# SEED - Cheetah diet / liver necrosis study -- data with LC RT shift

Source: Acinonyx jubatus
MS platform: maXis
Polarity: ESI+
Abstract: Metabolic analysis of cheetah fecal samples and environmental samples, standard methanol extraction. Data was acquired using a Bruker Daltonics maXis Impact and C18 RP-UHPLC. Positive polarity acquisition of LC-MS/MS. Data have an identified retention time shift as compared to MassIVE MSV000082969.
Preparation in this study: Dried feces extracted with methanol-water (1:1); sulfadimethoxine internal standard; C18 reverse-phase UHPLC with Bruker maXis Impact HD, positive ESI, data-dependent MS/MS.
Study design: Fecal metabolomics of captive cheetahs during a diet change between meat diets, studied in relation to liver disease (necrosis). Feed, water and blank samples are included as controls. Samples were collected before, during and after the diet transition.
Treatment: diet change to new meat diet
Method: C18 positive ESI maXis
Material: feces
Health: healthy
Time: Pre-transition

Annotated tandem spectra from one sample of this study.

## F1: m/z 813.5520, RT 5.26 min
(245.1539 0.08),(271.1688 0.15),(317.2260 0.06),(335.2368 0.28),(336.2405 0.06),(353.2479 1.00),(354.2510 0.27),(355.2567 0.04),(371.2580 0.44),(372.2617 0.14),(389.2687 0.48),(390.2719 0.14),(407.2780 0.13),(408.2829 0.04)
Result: The ion is C48H77O10+. Likely class: Steroids and steroid derivatives.
Annotated peaks: 407.2780 C24H39O5+ | 389.2687 C24H37O4+ | 371.2580 C24H35O3+ | 353.2479 C24H33O2+ | 335.2368 C24H31O+ | 317.2260 C24H29+ | 271.1688 C18H23O2+ | 245.1539 C16H21O2+

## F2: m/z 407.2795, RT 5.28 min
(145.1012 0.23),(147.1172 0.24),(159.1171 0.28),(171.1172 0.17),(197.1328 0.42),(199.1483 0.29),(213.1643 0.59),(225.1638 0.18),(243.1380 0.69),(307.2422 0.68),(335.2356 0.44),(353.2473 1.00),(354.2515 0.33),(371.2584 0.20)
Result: 3-alpha-7-beta-12-keto, C24H38O5, [M+H]+, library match (level 2). SMILES C(CC(=O)O)C(C)C1CCC2C3C(O)CC4CC(O)CCC4(C)C3CC(=O)C12C. Compound class: Steroids and steroid derivatives.
Annotated peaks: 371.2584 C24H35O3+ (loss of 2 H2O) | 353.2473 C24H33O2+ (loss of 3 H2O) | 335.2356 C24H31O+ (loss of H8O4) | 307.2422 C23H31+ | 199.1483 C15H19+ | 197.1328 C15H17+ | 171.1172 C13H15+ | 159.1171 C12H15+ | 147.1172 C11H15+ | 145.1012 C11H13+

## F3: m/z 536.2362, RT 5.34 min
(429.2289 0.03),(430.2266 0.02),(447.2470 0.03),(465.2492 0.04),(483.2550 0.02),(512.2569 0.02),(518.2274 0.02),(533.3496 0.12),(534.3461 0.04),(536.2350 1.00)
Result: Not annotated.

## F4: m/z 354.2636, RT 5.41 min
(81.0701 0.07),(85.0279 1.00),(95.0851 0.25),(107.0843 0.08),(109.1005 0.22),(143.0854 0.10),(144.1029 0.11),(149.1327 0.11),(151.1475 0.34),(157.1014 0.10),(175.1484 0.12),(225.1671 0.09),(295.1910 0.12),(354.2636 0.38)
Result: acylcarnitine; CAR 13:2; C20H35NO4; [M+H]+. The chain is known only by its carbons and double bonds.
Annotated peaks: 354.2636 C20H36NO4+ (precursor) | 175.1484 C13H19+ | 157.1014 C12H13+ | 151.1475 C11H19+ | 149.1327 C11H17+ | 143.0854 C11H11+ | 109.1005 C8H13+ | 95.0851 C7H11+ | 85.0279 C4H5O2+ | 81.0701 C6H9+

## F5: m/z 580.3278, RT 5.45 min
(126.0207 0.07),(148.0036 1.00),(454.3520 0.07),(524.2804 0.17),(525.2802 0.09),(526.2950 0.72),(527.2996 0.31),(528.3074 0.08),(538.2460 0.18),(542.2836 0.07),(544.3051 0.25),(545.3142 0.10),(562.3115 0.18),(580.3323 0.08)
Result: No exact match. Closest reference: a known compound, CC(CCC(O)C(C)C(=O)NCCS(=O)(=O)O)C1CCC2C3C(O)CC4CC(O)CCC4(C)C3CC(O)C12C ([M+Na]+ 596.3228), shifted by -15.9949 (-O). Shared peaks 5, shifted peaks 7. So [M+Na]+ of C29H51NO7S. The link is tentative.

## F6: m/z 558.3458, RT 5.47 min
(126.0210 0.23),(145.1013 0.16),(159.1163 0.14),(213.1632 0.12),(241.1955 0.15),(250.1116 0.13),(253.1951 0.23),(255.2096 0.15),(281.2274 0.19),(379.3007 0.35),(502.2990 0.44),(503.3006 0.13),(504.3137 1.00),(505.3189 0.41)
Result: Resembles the [M+H]+ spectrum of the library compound (CC(CCC(O)C(C)C(=O)NCCS(=O)(=O)O)C1CCC2C3C(O)CC4CC(O)CCC4(C)C3CC(O)C12C, m/z 574.3408); the precursor differs by -O. (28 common, 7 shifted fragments) Likely C29H51NO7S, observed as [M+H]+. Reads as one oxygen fewer (a deoxy form). The scaffold is a hypothesis.
Annotated peaks: 504.3137 C29H46NO4S+ (loss of 3 H2O) | 379.3007 C24H43OS+ | 255.2096 C19H27+ | 253.1951 C19H25+ | 241.1955 C18H25+ | 213.1632 C16H21+ | 159.1163 C12H15+ | 145.1013 C11H13+ | 126.0210 C2H8NO3S+

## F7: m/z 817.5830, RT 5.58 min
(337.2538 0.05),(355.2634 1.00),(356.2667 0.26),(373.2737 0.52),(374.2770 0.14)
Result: The ion is C48H81O10+. Likely class: Steroids and steroid derivatives.
Annotated peaks: 373.2737 C24H37O3+ | 355.2634 C24H35O2+

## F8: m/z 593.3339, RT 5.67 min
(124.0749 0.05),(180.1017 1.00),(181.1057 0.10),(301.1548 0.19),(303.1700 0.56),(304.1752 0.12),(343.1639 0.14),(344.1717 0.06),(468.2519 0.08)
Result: Likely formula C33H44N4O6 ([M+H]+, ion C33H45N4O6+). Likely class: Tetrapyrroles and derivatives.
Structure candidates for C33H44N4O6 [M+H]+, most likely first: Urobilinogen, CCC1=C(C)C(Cc2[nH]c(Cc3[nH]c(CC4NC(=O)C(C)=C4CC)c(C)c3CCC(=O)O)c(CCC(=O)O)c2C)NC1=O, p=47% | CCC1=C(C)C(Cc2[nH]c(Cc3[nH]c(CC4NC(=O)C(CC)=C4C)c(C)c3CCC(=O)O)c(CCC(=O)O)c2C)NC1=O, p=14% | something else, p=39%
Annotated peaks: 468.2519 C31H34NO3+ | 343.1639 C19H23N2O4+ | 303.1700 C17H23N2O3+ | 301.1548 C17H21N2O3+ | 180.1017 C10H14NO2+ | 124.0749 C7H10NO+

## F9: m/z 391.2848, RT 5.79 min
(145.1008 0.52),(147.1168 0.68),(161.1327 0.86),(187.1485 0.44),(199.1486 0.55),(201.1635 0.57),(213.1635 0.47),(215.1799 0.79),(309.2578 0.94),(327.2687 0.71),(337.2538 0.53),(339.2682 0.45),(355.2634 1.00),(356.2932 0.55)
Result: [M+H]+, C24H38O4, C12CCC(C(C)CCC(=O)O)C1(C)C(=O)CC1C2CCC2CC(O)CCC21C, 12-Ketolithocholic acid [level 2] Stereochemistry is not determined. Belongs to Lipids and lipid-like molecules > Steroids and steroid derivatives.
Annotated peaks: 355.2634 C24H35O2+ (loss of 2 H2O) | 327.2687 C23H35O+ (loss of CH2O2 + H2O) | 309.2578 C23H33+ (loss of CH6O4) | 215.1799 C16H23+ | 213.1635 C16H21+ | 201.1635 C15H21+ | 199.1486 C15H19+ | 187.1485 C14H19+ | 161.1327 C12H17+ | 147.1168 C11H15+ | 145.1008 C11H13+

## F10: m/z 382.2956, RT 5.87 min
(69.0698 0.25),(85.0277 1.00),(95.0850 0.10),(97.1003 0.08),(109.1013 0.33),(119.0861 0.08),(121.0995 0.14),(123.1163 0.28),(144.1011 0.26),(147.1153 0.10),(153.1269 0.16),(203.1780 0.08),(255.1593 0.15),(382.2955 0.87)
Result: [M+H]+ of CAR 15:2, C22H39NO4 (rule-based lipid annotation). The chain is known only by its carbons and double bonds.
Annotated peaks: 382.2955 C22H40NO4+ (precursor) | 255.1593 C14H23O4+ | 203.1780 C15H23+ | 153.1269 C10H17O+ | 144.1011 C7H14NO2+ | 123.1163 C9H15+ | 119.0861 C9H11+ | 109.1013 C8H13+ | 97.1003 C7H13+ | 95.0850 C7H11+ | 85.0277 C4H5O2+ | 69.0698 C5H9+

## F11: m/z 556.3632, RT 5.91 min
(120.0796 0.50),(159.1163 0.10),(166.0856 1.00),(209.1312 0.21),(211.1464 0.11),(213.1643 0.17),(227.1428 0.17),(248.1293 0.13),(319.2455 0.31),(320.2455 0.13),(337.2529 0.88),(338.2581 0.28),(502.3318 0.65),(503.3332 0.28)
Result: Neutral formula C33H49NO6 ([M+H]+); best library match Phe-CA, SMILES CC(CCC(=O)NC(Cc1ccccc1)C(=O)O)C1CCC2C3C(O)CC4CC(O)CCC4(C)C3CC(O)C12C. A positional isomer or stereoisomer could give the same spectrum.
Annotated peaks: 502.3318 C33H44NO3+ (loss of 3 H2O) | 337.2529 C24H33O+ | 227.1428 C16H19O+ | 213.1643 C16H21+ | 209.1312 C16H17+ | 166.0856 C9H12NO2+ (piece *NC(Cc1ccccc1)C(=O)O) | 159.1163 C12H15+ | 120.0796 C8H10N+ phenylalanine immonium

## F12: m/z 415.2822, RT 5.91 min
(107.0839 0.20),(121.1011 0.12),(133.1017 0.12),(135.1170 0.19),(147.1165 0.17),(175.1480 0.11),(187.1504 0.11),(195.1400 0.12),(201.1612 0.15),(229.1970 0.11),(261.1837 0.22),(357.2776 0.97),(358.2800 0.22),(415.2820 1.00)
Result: [M+Na]+ of C24H40O4. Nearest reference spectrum ChenoDeoxyCholic acid, CC(CCC(=O)O)C1CCC2C3C(O)CC4CC(O)CCC4(C)C3CCC12C; the fit is partial, so an isomer is as likely. Alternative with the same formula: Isodeoxycholic acid (CC(CCC(=O)O)C1CCC2C3C(O)CC4CCCCC4(C)C3CC(O)C12C). Belongs to Lipids and lipid-like molecules / Steroids and steroid derivatives.
Annotated peaks: 415.2820 C24H40NaO4+ (precursor) | 357.2776 C24H37O2+ (loss of H3NaO2) | 261.1837 C17H25O2+ | 175.1480 C13H19+ | 147.1165 C11H15+ | 135.1170 C10H15+ | 133.1017 C10H13+ | 121.1011 C9H13+

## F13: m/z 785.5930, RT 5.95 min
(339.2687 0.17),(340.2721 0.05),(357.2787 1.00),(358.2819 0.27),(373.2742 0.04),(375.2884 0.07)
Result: The ion is C48H81O8+. Likely class: Steroids and steroid derivatives.
Structure candidates for C24H40O4 [2M+H]+, most likely first: Deoxycholic acid, CC(CCC(=O)O)C1CCC2C3CCC4CC(O)CCC4(C)C3CC(O)C12C, p=30% | ChenoDeoxyCholic acid, CC(CCC(=O)O)C1CCC2C3C(O)CC4CC(O)CCC4(C)C3CCC12C, p=13% | Hyodeoxycholic acid, CC(CCC(=O)O)C1CCC2C3CC(O)C4CC(O)CCC4(C)C3CCC12C, p=5% | CC(CCC(=O)O)C1CCC2C3CCC4CC(O)CCC4(C)C3C(O)CC12C, p=4% | 1beta,3alpha-Dihydroxy-5beta-cholan-24-oic Acid, CC(CCC(=O)O)C1CCC2C3CCC4CC(O)CC(O)C4(C)C3CCC12C, p=3% | something else, p=45%
Annotated peaks: 375.2884 C24H39O3+ | 373.2742 C24H37O3+ | 357.2787 C24H37O2+ | 339.2687 C24H35O+

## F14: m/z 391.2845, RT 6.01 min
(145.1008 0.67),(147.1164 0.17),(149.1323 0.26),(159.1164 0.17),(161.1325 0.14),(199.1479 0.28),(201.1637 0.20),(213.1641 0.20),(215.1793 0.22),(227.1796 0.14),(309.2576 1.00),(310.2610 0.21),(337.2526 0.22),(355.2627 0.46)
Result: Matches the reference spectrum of 12-Ketolithocholic acid. Formula C24H38O4, ion [M+H]+, structure CC(CCC(=O)O)C1CCC2C3CCC4CC(O)CCC4(C)C3CC(=O)C12C. (Lipids and lipid-like molecules > Steroids and steroid derivatives).
Annotated peaks: 355.2627 C24H35O2+ (loss of 2 H2O) | 337.2526 C24H33O+ (loss of 3 H2O) | 309.2576 C23H33+ (loss of CH6O4) | 227.1796 C17H23+ | 215.1793 C16H23+ | 213.1641 C16H21+ | 201.1637 C15H21+ | 199.1479 C15H19+ | 161.1325 C12H17+ | 159.1164 C12H15+ | 149.1323 C11H17+ | 147.1164 C11H15+ | 145.1008 C11H13+

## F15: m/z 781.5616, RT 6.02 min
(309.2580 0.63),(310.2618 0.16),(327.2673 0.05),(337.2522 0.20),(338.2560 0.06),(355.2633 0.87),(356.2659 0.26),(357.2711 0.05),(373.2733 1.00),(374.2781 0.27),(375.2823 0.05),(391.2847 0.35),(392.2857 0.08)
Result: The ion is C48H77O8+. Likely class: Steroids and steroid derivatives.
Annotated peaks: 391.2847 C24H39O4+ | 373.2733 C24H37O3+ | 355.2633 C24H35O2+ | 337.2522 C24H33O+ | 327.2673 C23H35O+ | 309.2580 C23H33+

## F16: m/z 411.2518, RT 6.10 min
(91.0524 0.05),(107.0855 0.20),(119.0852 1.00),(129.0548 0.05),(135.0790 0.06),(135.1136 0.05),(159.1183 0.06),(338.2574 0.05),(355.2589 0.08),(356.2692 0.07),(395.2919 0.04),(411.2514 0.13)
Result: Likely formula C24H36O4 ([M+Na]+, ion C24H36NaO4+). Likely class: Steroids and steroid derivatives.
Structure candidates for C24H36O4 [M+Na]+, most likely first: 3,12-Diketocholanic acid, CC(CCC(=O)O)C1CCC2C3CCC4CC(=O)CCC4(C)C3CC(=O)C12C, p=45% | 7alpha-hydroxy-3-oxochol-4-en-24-oate, CC(CCC(=O)O)C1CCC2C3C(O)CC4=CC(=O)CCC4(C)C3CCC12C, p=23% | 3,6-Diketocholanic acid, CC(CCC(=O)O)C1CCC2C3CC(=O)C4CC(=O)CCC4(C)C3CCC12C, p=8% | something else, p=24%
Annotated peaks: 411.2514 C24H36NaO4+ (precursor) | 355.2589 C22H36NaO2+ (loss of C2O2) | 129.0548 C6H9O3+ | 119.0852 C9H11+ | 107.0855 C8H11+

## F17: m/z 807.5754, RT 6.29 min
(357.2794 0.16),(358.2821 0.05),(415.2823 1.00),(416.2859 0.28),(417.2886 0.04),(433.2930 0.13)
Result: The ion is C48H80NaO8+. Likely class: Steroids and steroid derivatives.
Annotated peaks: 357.2794 C24H37O2+

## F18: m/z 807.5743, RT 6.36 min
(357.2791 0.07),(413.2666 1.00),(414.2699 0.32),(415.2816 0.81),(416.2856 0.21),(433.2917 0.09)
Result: The ion is C48H80NaO8+. Likely class: Steroids and steroid derivatives.
Annotated peaks: 433.2917 C24H42NaO5+ | 415.2816 C24H40NaO4+ | 357.2791 C24H37O2+

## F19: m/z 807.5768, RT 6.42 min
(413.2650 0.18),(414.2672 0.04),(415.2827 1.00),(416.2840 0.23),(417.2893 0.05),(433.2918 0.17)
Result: The ion is C48H80NaO8+. Likely class: Steroids and steroid derivatives.
Annotated peaks: 433.2918 C24H42NaO5+ | 413.2650 C24H38NaO4+

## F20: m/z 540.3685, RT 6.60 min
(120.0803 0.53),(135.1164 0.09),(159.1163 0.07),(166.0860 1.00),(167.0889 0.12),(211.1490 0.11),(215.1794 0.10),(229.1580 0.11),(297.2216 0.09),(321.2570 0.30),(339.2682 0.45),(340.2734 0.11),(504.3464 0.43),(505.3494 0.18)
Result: Putatively Phe-DCA (C33H49NO5, [M+H]+): c1ccccc1CC(NC(=O)CCC(C)C1CCC2C3CCC4CC(O)CCC4(C)C3CC(O)C12C)C(=O)O The isomer Phenylalanine conjugated chenodeoxycholic acid (CC(CCC(=O)NC(Cc1ccccc1)C(=O)O)C1CCC2C3C(O)CC4CC(O)CCC4(C)C3CCC12C) fits about as well.
Annotated peaks: 504.3464 C33H46NO3+ (loss of 2 H2O) | 339.2682 C24H35O+ | 321.2570 C24H33+ | 297.2216 C21H29O+ | 229.1580 C16H21O+ | 215.1794 C16H23+ | 166.0860 C9H12NO2+ | 159.1163 C12H15+ | 135.1164 C10H15+ | 120.0803 C8H10N+

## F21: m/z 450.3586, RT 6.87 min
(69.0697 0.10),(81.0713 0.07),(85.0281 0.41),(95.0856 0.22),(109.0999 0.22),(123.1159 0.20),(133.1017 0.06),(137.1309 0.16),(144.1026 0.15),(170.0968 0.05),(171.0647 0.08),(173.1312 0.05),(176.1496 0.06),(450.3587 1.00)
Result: The ion is C27H48NO4+. Likely class: Prenol lipids.
Annotated peaks: 450.3587 C27H48NO4+ (precursor) | 173.1312 C13H17+ | 171.0647 C8H11O4+ | 170.0968 C12H12N+ | 133.1017 C10H13+ | 123.1159 C9H15+ | 95.0856 C7H11+ | 85.0281 C4H5O2+ | 69.0697 C5H9+

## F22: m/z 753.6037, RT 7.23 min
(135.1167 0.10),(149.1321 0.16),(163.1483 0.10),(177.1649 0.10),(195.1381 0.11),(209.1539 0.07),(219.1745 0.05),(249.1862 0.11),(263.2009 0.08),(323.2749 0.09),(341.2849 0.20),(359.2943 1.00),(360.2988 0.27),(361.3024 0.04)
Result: The ion is C48H81O6+. Likely class: Steroids and steroid derivatives.
Annotated peaks: 359.2943 C24H39O2+ | 263.2009 C17H27O2+ | 219.1745 C15H23O+ | 209.1539 C13H21O2+ | 195.1381 C12H19O2+ | 163.1483 C12H19+ | 149.1321 C11H17+ | 135.1167 C10H15+

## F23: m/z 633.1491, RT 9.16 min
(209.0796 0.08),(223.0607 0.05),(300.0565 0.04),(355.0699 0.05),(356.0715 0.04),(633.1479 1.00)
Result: No confident match or formula.

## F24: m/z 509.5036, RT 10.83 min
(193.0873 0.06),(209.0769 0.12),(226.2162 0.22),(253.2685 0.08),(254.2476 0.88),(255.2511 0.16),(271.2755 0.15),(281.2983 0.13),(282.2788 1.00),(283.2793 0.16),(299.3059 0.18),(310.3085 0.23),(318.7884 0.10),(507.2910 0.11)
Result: Likely formula C32H64N2O2 ([M+H]+, ion C32H65N2O2+). Likely class: Fatty Acyls.
Structure candidates for C32H64N2O2 [M+H]+, most likely first: N-[2-(tetradecanoylamino)ethyl]hexadecanamide, CCCCCCCCCCCCCCCC(=O)NCCNC(=O)CCCCCCCCCCCCC, p=50% | something else, p=50%
Annotated peaks: 299.3059 C18H39N2O+ | 282.2788 C18H36NO+ | 254.2476 C16H32NO+ | 226.2162 C14H28NO+

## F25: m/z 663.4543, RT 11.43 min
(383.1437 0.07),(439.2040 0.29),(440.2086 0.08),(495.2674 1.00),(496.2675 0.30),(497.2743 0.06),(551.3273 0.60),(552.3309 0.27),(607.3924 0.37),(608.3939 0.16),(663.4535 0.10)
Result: Putatively Tris(2,4-di-tert-butylphenyl)phosphate (C42H63O4P, [M+H]+): CC(C)(C)c1ccc(OP(=O)(Oc2ccc(C(C)(C)C)cc2C(C)(C)C)Oc2ccc(C(C)(C)C)cc2C(C)(C)C)c(C(C)(C)C)c1 Regioisomers cannot be ruled out by MS2. Class: Organic acids and derivatives / Organic phosphoric acids and derivatives.
Annotated peaks: 663.4535 C42H64O4P+ (precursor) | 551.3273 C34H48O4P+ | 439.2040 C26H32O4P+

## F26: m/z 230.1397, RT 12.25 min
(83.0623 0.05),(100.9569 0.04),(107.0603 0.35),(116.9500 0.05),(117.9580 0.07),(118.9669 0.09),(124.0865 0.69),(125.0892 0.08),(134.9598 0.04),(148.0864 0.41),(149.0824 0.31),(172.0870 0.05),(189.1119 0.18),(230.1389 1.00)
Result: The ion is C12H16N5+. Likely class: Diazines.
Annotated peaks: 230.1389 C12H16N5+ (precursor) | 172.0870 C10H10N3+ (loss of C2H6N2) | 149.0824 C7H9N4+ (loss of C5H7N) | 148.0864 C8H10N3+ (loss of C4H6N2) | 124.0865 C6H10N3+ | 107.0603 C6H7N2+
